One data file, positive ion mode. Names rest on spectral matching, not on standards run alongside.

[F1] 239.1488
1. 89.0599 (100) C4H9O2+
2. 133.0860 (42) C6H13O3+
3. 195.1229 (33) C8H19O5+ (loss of C2H4O)
4. 105.0338 (13) C7H5O+
5. 163.0759 (11)
6. 73.0287 (9) C3H5O2+
7. 239.1487 (8) C10H23O6+ (precursor)
8. 177.1122 (7) C8H17O4+ (loss of C2H6O2)
9. 59.0496 (5) C3H7O+
10. 214.9233 (4)
Assignment: Ion formula C10H23O6+; adduct and structure open. Class: Organooxygen compounds. May be an in-source fragment. (p = 1.00). tR 0.0 min.

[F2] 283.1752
1. 89.0599 (100) C4H9O2+
2. 133.0861 (51) C6H13O3+
3. 239.1490 (49) C10H23O6+ (loss of C2H4O)
4. 73.0288 (9) C3H5O2+
5. 87.0442 (9) C4H7O2+
6. 177.1126 (8) C8H17O4+
7. 57.0706 (7) C4H9+
8. 71.0859 (6) C5H11+
9. 283.1758 (6) C12H27O7+ (precursor)
10. 83.0857 (6) C6H11+
Assignment: Ion formula C12H27O7+; adduct and structure open. Class: Organooxygen compounds. May be an in-source fragment. (p = 1.00). tR 0.0 min.

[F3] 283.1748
1. 89.0599 (100) C4H9O2+
2. 133.0860 (51) C6H13O3+
3. 239.1492 (34) C10H23O6+ (loss of C2H4O)
4. 73.0288 (12)
5. 177.1123 (8) C8H17O4+
6. 87.0443 (8) C4H7O2+
7. 283.1755 (5) C12H27O7+ (precursor)
8. 57.0705 (4)
Assignment: Formula C12H26O7, ion [M+H]+. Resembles Hexaethylene glycol (OCCOCCOCCOCCOCCOCCO) but not peak for peak; possibly an isomer. Belongs to Organic oxygen compounds > Organooxygen compounds. tR 0.2 min.

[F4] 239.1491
1. 89.0599 (100) C4H9O2+
2. 133.0860 (46) C6H13O3+
3. 163.0755 (35)
4. 105.0336 (32) C7H5O+
5. 195.1228 (32) C8H19O5+ (loss of C2H4O)
6. 59.0497 (16) C3H7O+
7. 73.0287 (16) C3H5O2+
8. 239.1483 (8) C10H23O6+ (precursor)
9. 84.9598 (6)
10. 177.1125 (5) C8H17O4+ (loss of C2H6O2)
11. 149.0602 (5)
12. 90.0633 (5)
13. 87.0442 (4) C4H7O2+
14. 234.9614 (4)
15. 216.9513 (4)
Assignment: Ion formula C10H23O6+; adduct and structure open. Class: Organooxygen compounds. May be an in-source fragment. (p = 1.00). tR 0.2 min.

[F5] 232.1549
1. 173.0811 (100) C8H13O4+ (loss of C3H9N)
2. 215.0895 (83)
3. 232.1543 (76) C11H22NO4+ (precursor)
4. 186.1490 (51) C10H20NO2+ (loss of CH2O2)
5. 168.1385 (47) C10H18NO+ (loss of CH2O2 + H2O)
6. 214.1442 (40) C11H20NO3+ (loss of H2O)
7. 99.0442 (38) C5H7O2+
8. 101.0599 (37) C5H9O2+
9. 130.0865 (23) C6H12NO2+
10. 128.1071 (19) C7H14NO+
11. 171.0634 (17)
12. 97.0651 (15) C6H9O+
13. 84.0811 (15) C5H10N+
14. 152.0711 (11) C8H10NO2+ (loss of C3H12O2)
15. 99.0681 (11)
16. 115.0755 (11) C6H11O2+
17. 83.0493 (10) C5H7O+
18. 197.0811 (9)
19. 174.0845 (9)
20. 129.0548 (9) C6H9O3+
21. 191.0232 (9)
22. 86.0967 (8) C5H12N+
Assignment: Ion formula C11H22NO4+; adduct and structure open. Class: Carboxylic acids and derivatives. (p = 1.00). tR 0.5 min.

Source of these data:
Sample origin: Homo sapiens
MS platform: Q Exactive
Material: feces
Method: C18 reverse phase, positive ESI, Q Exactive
Extract: ethanol-water (9:1)
Time: day 5
Accession: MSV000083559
